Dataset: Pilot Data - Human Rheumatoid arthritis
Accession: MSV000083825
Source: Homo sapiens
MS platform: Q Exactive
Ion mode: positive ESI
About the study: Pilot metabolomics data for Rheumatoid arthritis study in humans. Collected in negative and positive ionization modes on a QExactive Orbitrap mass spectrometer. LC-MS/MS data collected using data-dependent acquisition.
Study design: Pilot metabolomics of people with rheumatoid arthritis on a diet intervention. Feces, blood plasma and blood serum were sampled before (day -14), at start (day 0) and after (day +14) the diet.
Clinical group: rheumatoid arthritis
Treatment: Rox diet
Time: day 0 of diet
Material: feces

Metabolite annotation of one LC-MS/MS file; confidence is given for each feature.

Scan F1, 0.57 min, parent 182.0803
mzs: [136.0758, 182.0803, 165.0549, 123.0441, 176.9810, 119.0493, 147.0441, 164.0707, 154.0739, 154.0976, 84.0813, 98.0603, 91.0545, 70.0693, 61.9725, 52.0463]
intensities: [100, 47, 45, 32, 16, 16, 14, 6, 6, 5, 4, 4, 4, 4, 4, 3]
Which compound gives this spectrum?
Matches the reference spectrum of Tyrosine. Formula C9H11NO3, ion [M+H]+, structure NC(Cc1ccc(O)cc1)C(=O)O. A positional isomer or stereoisomer could give the same spectrum. Belongs to Carboxylic acids and derivatives.
Peak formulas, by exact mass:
- 182.0803: precursor
- 165.0549: C9H9O3+ (NH3 lost)
- 147.0441: C9H7O2+ (H2O + NH3 lost)
- 136.0758: C8H10NO+ (CH2O2 lost)
- 123.0441: C7H7O2+ (C2H5NO lost)
- 119.0493: C8H7O+ (CH5NO2 lost)
- 91.0545: C7H7+ (C2H5NO3 lost)

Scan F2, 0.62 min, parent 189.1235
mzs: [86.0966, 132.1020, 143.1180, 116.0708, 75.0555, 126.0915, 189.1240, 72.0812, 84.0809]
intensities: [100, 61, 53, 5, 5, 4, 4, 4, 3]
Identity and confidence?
Ion C8H17N2O3+, likely [M+H]+ of C8H16N2O3; structure open. Likely class: Carboxylic acids and derivatives. Confidence 0.97.
Structure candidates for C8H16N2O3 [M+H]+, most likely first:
- Gly-Ile, CCC(C)C(NC(=O)CN)C(=O)O (0.15)
- Gly-Leu, CC(C)CC(NC(=O)CN)C(=O)O (0.12)
- none of these (0.73)
Peak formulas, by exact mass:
- 189.1240: precursor
- 143.1180: C7H15N2O+ (CH2O2 lost)
- 132.1020: C6H14NO2+ (C2H3NO lost)
- 126.0915: C7H12NO+ (CH5NO2 lost)
- 116.0708: C5H10NO2+ (C3H7NO lost)
- 86.0966: C5H12N+ (C3H5NO3 lost)
- 75.0555: C2H7N2O+ (C6H10O2 lost)

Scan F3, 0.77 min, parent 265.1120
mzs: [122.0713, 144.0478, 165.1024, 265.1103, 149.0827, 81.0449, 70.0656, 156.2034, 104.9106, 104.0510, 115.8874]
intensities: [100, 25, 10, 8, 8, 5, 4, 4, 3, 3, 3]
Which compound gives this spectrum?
Composition C12H17N4OS+; not identified further. Likely class: Diazines. Confidence 1.00.
Peak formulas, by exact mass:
- 265.1103: precursor
- 165.1024: C9H13N2O+ (C3H4N2S lost)
- 149.0827: C7H9N4+ (C5H8OS lost)
- 144.0478: C6H10NOS+ (C6H7N3 lost)
- 122.0713: C6H8N3+ (C6H9NOS lost)
- 81.0449: C4H5N2+ (C8H12N2OS lost)

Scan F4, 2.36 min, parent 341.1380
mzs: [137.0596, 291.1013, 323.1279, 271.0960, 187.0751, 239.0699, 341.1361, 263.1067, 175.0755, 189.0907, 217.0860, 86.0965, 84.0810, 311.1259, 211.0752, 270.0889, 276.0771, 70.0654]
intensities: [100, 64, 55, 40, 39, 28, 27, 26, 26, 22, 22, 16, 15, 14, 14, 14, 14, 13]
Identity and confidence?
Precursor ion composition C20H21O5+; no structure assigned.
Peak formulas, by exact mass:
- 341.1361: precursor
- 323.1279: C20H19O4+ (H2O lost)
- 291.1013: C19H15O3+ (CH6O2 lost)
- 276.0771: C18H12O3+•
- 271.0960: C16H15O4+ (C4H6O lost)
- 270.0889: C16H14O4+•
- 263.1067: C18H15O2+ (C2H6O3 lost)
- 239.0699: C15H11O3+ (C5H10O2 lost)
- 217.0860: C13H13O3+ (C7H8O2 lost)
- 211.0752: C14H11O2+ (C6H10O3 lost)
- 189.0907: C12H13O2+ (C8H8O3 lost)
- 187.0751: C12H11O2+ (C8H10O3 lost)
- 175.0755: C11H11O2+ (C9H10O3 lost)
- 137.0596: C8H9O2+

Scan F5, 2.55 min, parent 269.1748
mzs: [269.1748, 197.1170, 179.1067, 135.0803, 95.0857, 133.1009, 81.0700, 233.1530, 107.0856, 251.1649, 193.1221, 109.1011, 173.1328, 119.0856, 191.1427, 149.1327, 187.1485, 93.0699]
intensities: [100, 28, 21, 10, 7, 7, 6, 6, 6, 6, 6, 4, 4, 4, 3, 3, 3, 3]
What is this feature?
Ion C15H25O4+, likely [M+H]+ of C15H24O4; structure open. Confidence 0.84.
Peak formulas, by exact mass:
- 269.1748: precursor
- 251.1649: C15H23O3+ (H2O lost)
- 233.1530: C15H21O2+ (2 H2O lost)
- 197.1170: C11H17O3+ (C4H8O lost)
- 193.1221: C12H17O2+ (C3H8O2 lost)
- 191.1427: C13H19O+ (C2H6O3 lost)
- 187.1485: C14H19+ (CH6O4 lost)
- 179.1067: C11H15O2+ (C4H10O2 lost)
- 173.1328: C13H17+ (C2H8O4 lost)
- 149.1327: C11H17+ (C4H8O4 lost)
- 135.0803: C9H11O+ (C6H14O3 lost)
- 133.1009: C10H13+ (C5H12O4 lost)
- 119.0856: C9H11+ (C6H14O4 lost)
- 109.1011: C8H13+ (C7H12O4 lost)
- 107.0856: C8H11+ (C7H14O4 lost)
- 95.0857: C7H11+ (C8H14O4 lost)
- 93.0699: C7H9+ (C8H16O4 lost)
- 81.0700: C6H9+ (C9H16O4 lost)

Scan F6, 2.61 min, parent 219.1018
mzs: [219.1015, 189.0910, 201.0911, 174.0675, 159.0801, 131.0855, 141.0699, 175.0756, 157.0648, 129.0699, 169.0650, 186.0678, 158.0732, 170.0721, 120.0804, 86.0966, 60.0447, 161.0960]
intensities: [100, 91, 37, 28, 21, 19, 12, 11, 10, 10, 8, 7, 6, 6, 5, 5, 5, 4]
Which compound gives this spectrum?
Composition C13H15O3+; not identified further. Confidence 1.00.
Peak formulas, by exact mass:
- 219.1015: precursor
- 201.0911: C13H13O2+ (H2O lost)
- 189.0910: C12H13O2+ (CH2O lost)
- 175.0756: C11H11O2+ (C2H4O lost)
- 174.0675: C11H10O2+•
- 169.0650: C12H9O+ (CH6O2 lost)
- 161.0960: C11H13O+ (C2H2O2 lost)
- 159.0801: C11H11O+ (C2H4O2 lost)
- 157.0648: C11H9O+ (C2H6O2 lost)
- 141.0699: C11H9+ (C2H6O3 lost)
- 131.0855: C10H11+ (C3H4O3 lost)
- 129.0699: C10H9+ (C3H6O3 lost)

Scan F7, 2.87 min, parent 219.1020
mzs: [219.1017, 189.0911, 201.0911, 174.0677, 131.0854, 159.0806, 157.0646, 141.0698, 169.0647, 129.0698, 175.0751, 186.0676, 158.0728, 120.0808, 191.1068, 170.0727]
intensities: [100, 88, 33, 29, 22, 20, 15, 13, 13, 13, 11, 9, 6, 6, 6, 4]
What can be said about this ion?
Composition C13H15O3+; not identified further. Confidence 1.00.
Peak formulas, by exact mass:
- 219.1017: precursor
- 201.0911: C13H13O2+ (H2O lost)
- 191.1068: C12H15O2+ (CO lost)
- 189.0911: C12H13O2+ (CH2O lost)
- 175.0751: C11H11O2+ (C2H4O lost)
- 174.0677: C11H10O2+•
- 169.0647: C12H9O+ (CH6O2 lost)
- 159.0806: C11H11O+ (C2H4O2 lost)
- 157.0646: C11H9O+ (C2H6O2 lost)
- 141.0698: C11H9+ (C2H6O3 lost)
- 131.0854: C10H11+ (C3H4O3 lost)
- 129.0698: C10H9+ (C3H6O3 lost)

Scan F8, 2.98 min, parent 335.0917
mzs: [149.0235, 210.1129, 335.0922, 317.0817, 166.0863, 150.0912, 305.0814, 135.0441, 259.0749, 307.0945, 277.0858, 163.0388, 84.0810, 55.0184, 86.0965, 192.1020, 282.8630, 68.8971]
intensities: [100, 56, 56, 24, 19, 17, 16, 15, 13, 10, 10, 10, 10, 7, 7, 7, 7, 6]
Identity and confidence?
Composition C20H15O5+; not identified further. Another ion of the same compound would help confirm this. Confidence 0.94.
Peak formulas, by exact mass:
- 335.0922: precursor
- 317.0817: C20H13O4+ (H2O lost)
- 305.0814: C19H13O4+ (CH2O lost)
- 277.0858: C18H13O3+ (C2H2O2 lost)
- 259.0749: C18H11O2+ (C2H4O3 lost)
- 163.0388: C9H7O3+ (C11H8O2 lost)
- 149.0235: C8H5O3+ (C12H10O2 lost)
- 135.0441: C8H7O2+
- 55.0184: C3H3O+
